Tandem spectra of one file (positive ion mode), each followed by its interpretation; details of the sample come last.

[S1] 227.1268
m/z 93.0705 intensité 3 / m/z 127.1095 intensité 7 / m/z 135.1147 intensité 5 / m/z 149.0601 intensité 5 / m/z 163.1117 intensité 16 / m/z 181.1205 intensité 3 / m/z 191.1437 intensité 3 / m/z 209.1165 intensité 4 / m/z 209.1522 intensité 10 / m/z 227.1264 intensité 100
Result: The ion is C12H19O4+. (p = 0.90). Eluted at 3.8 min.

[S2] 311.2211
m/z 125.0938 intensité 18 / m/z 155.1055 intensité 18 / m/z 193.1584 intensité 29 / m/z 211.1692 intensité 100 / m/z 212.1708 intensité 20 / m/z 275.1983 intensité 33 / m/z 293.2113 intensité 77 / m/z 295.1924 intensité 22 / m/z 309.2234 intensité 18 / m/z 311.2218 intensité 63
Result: The ion is C18H31O4+. (p = 0.99). Eluted at 3.9 min.

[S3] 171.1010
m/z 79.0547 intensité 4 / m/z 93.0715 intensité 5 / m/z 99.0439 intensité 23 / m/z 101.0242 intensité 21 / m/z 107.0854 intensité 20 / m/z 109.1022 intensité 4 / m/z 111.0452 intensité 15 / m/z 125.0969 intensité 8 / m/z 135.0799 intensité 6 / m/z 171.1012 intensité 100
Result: The ion is C9H15O3+. May be an in-source fragment. (p = 1.00). Eluted at 4.2 min.

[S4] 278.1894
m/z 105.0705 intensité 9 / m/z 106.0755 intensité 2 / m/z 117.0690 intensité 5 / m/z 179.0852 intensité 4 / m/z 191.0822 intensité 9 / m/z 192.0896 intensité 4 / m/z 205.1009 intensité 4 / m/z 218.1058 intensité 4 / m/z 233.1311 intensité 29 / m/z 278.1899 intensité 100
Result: The ion is C20H24N+. Class: Dibenzocycloheptenes. (p = 1.00). Eluted at 4.2 min.

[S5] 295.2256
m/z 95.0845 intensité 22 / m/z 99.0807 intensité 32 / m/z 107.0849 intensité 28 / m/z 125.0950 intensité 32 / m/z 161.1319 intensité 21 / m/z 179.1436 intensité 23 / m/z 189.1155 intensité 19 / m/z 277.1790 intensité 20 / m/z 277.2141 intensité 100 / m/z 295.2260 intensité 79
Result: The ion is C18H31O3+. (p = 0.99). Eluted at 4.4 min.

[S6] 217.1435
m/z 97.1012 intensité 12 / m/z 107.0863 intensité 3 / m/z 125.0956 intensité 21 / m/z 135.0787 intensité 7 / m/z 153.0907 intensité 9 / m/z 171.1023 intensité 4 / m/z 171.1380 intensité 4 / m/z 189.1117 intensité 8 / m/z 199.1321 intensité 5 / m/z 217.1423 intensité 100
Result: The ion is C11H21O4+. (p = 1.00). Eluted at 4.4 min.

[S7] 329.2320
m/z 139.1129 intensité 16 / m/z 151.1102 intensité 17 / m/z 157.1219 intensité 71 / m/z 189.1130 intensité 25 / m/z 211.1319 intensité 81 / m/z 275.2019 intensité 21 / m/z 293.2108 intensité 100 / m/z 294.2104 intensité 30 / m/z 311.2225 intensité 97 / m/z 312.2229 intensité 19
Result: Likely formula C18H32O5 ([M+H]+, ion C18H33O5+). (p = 0.81). Eluted at 4.6 min.

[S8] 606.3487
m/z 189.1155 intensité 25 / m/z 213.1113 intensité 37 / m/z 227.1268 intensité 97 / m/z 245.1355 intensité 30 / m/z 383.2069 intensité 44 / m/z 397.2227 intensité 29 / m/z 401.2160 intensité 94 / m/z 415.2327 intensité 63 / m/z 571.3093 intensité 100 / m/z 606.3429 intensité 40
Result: The ion is C29H52NO12+. Class: Glycerolipids. (p = 0.98). Eluted at 5.3 min.

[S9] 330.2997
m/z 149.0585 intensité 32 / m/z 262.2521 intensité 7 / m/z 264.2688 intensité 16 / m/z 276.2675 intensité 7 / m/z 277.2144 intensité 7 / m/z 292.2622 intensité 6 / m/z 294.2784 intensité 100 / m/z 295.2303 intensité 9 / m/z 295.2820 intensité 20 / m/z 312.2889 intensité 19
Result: Likely formula C19H39NO3 ([M+H]+, ion C19H40NO3+). (p = 0.91). Eluted at 5.3 min.

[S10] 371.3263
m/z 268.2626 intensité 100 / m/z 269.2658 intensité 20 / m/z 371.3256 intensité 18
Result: The ion is C21H43N2O3+. (p = 0.99). Eluted at 5.5 min.

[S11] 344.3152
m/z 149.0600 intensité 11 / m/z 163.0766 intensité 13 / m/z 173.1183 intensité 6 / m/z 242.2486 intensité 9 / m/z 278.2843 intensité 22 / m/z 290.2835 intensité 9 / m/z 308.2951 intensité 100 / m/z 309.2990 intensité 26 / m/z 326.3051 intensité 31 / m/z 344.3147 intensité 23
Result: The ion is C20H42NO3+. (p = 1.00). Eluted at 5.7 min.

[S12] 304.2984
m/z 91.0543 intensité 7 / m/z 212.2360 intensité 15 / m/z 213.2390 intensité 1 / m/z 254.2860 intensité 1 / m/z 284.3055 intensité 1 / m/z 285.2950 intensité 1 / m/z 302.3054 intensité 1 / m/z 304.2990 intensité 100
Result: Benzododecinium, CCCCCCCCCCCC[N+](C)(C)Cc1ccccc1 or a close isomer (C21H38N, [M]+). Class: Benzene and substituted derivatives. (p = 0.96). Eluted at 5.9 min.
Structure candidates for C21H38N [M]+, most likely first: Benzododecinium, CCCCCCCCCCCC[N+](C)(C)Cc1ccccc1 (96%) | not listed (4%)

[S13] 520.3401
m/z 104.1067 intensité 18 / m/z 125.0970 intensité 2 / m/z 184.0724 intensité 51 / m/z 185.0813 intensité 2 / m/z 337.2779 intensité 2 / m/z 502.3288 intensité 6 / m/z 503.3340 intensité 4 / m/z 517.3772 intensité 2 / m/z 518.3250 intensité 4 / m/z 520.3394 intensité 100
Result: LPC 18:2, C26H50NO7P, [M+H]+; lysophosphatidylcholine by its class-specific fragments. Eluted at 5.9 min.

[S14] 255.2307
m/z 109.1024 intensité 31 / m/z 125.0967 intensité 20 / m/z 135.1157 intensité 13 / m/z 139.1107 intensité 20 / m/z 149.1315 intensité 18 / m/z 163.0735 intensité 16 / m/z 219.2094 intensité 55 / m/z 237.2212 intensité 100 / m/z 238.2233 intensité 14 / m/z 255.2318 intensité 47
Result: The ion is C16H31O2+. Class: Lactones. (p = 0.99). Eluted at 6.0 min.
Structure candidates for C16H30O2 [M+H]+, most likely first: 5-hexadecanolide, CCCCCCCCCCCC1CCCC(=O)O1 (14%) | 5-Dodecyldihydro-2(3H)-furanone, CCCCCCCCCCCCC1CCC(=O)O1 (5%) | not listed (81%)

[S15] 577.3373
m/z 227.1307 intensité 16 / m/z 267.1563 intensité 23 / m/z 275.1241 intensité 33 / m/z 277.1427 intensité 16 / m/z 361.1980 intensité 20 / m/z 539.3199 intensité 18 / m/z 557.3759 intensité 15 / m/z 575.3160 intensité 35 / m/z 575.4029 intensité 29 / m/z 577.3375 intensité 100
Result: No annotation. Eluted at 6.0 min.

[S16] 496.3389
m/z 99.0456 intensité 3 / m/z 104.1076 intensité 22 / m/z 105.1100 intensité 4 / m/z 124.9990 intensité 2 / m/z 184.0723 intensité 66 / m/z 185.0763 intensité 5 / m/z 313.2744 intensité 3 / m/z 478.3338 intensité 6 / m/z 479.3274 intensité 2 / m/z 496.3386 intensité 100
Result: Fragments are those of a lysophosphatidylcholine. Mass fits LPC 16:0, C24H50NO7P, as [M+H]+. Eluted at 6.1 min.

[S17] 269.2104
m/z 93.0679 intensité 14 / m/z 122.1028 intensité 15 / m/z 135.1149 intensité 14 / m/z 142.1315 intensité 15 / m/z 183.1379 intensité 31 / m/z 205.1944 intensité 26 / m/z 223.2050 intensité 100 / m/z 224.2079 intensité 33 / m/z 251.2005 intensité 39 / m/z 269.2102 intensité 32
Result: The ion is C16H29O3+. (p = 0.98). Eluted at 6.1 min.

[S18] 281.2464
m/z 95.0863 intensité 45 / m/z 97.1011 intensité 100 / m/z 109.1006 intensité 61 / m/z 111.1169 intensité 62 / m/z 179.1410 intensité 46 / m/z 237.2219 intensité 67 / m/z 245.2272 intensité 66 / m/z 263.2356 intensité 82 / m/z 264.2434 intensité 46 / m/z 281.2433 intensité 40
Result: The ion is C18H33O2+. (p = 1.00). Eluted at 6.4 min.

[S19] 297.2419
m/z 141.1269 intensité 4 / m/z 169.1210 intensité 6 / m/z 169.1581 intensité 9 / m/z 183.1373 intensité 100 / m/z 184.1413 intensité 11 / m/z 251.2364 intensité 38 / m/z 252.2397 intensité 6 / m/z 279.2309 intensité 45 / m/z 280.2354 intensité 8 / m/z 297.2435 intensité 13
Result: The ion is C18H33O3+. (p = 1.00). Eluted at 6.6 min.

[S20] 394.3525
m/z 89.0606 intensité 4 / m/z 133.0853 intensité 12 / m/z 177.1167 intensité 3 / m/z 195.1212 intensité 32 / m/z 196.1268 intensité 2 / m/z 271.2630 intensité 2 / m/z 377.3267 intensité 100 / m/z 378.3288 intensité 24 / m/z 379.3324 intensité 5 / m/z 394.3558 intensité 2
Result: Likely formula C21H44O5 ([M+NH4]+, ion C21H48NO5+). Class: Organooxygen compounds. (p = 0.91). Eluted at 7.0 min.
Structure candidates for C21H44O5 [M+NH4]+, most likely first: 2-[2-[2-(2-tridecoxyethoxy)ethoxy]ethoxy]ethanol, CCCCCCCCCCCCCOCCOCCOCCOCCO (26%) | 2-[2-[2-[2-(11-methyldodecoxy)ethoxy]ethoxy]ethoxy]ethanol, CC(C)CCCCCCCCCCOCCOCCOCCOCCO (3%) | not listed (71%)

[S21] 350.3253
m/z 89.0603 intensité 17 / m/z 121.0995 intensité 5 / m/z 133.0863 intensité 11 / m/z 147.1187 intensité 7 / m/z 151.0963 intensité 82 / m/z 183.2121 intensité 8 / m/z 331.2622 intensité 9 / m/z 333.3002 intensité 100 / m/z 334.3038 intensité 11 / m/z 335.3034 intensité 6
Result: Likely formula C19H40O4 ([M+NH4]+, ion C19H44NO4+). Class: Organooxygen compounds. (p = 0.94). Eluted at 7.1 min.
Structure candidates for C19H40O4 [M+NH4]+, most likely first: 2-[2-(2-tridecoxyethoxy)ethoxy]ethanol, CCCCCCCCCCCCCOCCOCCOCCO (50%) | 2-[2-[2-(11-methyldodecoxy)ethoxy]ethoxy]ethanol, CC(C)CCCCCCCCCCOCCOCCOCCO (8%) | not listed (42%)

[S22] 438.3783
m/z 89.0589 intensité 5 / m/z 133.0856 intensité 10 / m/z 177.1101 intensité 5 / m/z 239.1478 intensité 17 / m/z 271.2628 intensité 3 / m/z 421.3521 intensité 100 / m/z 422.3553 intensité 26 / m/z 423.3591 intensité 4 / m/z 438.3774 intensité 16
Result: Likely formula C23H48O6 ([M+NH4]+, ion C23H52NO6+). Class: Organooxygen compounds. (p = 0.97). Eluted at 7.2 min.
Structure candidates for C23H48O6 [M+NH4]+, most likely first: 2-[2-[2-[2-(2-tridecoxyethoxy)ethoxy]ethoxy]ethoxy]ethanol, CCCCCCCCCCCCCOCCOCCOCCOCCOCCO (37%) | CCCCCCCCCCC(C)COCCOCCOCCOCCOCCO (in silico) (3%) | not listed (60%)

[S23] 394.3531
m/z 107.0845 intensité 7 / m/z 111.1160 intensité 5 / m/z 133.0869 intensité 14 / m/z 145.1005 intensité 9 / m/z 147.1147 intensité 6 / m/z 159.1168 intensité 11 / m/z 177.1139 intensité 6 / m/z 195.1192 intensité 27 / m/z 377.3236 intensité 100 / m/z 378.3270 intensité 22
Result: Likely formula C21H44O5 ([M+NH4]+, ion C21H48NO5+). Class: Organooxygen compounds. (p = 0.92). Eluted at 7.4 min.
Structure candidates for C21H44O5 [M+NH4]+, most likely first: 2-[2-[2-(2-tridecoxyethoxy)ethoxy]ethoxy]ethanol, CCCCCCCCCCCCCOCCOCCOCCOCCO (24%) | 2-[2-[2-[2-(11-methyldodecoxy)ethoxy]ethoxy]ethoxy]ethanol, CC(C)CCCCCCCCCCOCCOCCOCCOCCO (10%) | CCCCCCCCCC(C)CCOCCOCCOCCOCCO (in silico) (3%) | not listed (63%)

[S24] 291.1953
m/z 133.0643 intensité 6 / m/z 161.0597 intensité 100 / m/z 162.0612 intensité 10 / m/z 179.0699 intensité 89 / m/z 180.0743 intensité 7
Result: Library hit: Octinoxate; C18H26O3; [M+H]+; CCCCC(CC)COC(=O)C=Cc1ccc(OC)cc1. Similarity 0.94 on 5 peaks. Eluted at 7.4 min.

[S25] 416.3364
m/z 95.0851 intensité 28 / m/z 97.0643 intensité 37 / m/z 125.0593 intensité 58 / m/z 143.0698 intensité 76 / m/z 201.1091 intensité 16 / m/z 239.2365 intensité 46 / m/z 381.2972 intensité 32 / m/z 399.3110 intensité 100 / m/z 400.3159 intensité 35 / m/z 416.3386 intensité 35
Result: Likely formula C23H42O5 ([M+NH4]+, ion C23H46NO5+). (p = 0.95). Eluted at 8.0 min.

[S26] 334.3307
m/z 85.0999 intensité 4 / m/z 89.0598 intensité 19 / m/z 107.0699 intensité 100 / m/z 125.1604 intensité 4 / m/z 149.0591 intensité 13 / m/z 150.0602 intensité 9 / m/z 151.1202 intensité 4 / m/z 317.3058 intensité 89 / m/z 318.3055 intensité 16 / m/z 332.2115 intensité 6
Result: Likely formula C19H40O3 ([M+NH4]+, ion C19H44NO3+). (p = 0.92). Eluted at 8.0 min.
Structure candidates for C19H40O3 [M+NH4]+, most likely first: 2-(2-pentadecoxyethoxy)ethanol, CCCCCCCCCCCCCCCOCCOCCO (30%) | CC(C)CCCCCCCCCCCCOCCOCCO (in silico) (3%) | not listed (67%)

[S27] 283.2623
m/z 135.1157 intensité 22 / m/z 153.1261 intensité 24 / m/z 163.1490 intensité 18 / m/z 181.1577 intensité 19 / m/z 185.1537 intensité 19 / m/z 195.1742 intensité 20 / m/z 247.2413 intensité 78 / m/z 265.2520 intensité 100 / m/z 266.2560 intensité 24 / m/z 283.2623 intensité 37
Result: The ion is C18H35O2+. (p = 1.00). Eluted at 8.0 min.

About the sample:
Organism listed for the study: Homo sapiens
Mass spectrometer: maXis
Preparation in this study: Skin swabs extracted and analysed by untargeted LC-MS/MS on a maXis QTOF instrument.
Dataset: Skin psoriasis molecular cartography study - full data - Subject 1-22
Keywords: Skin, Psoriasis
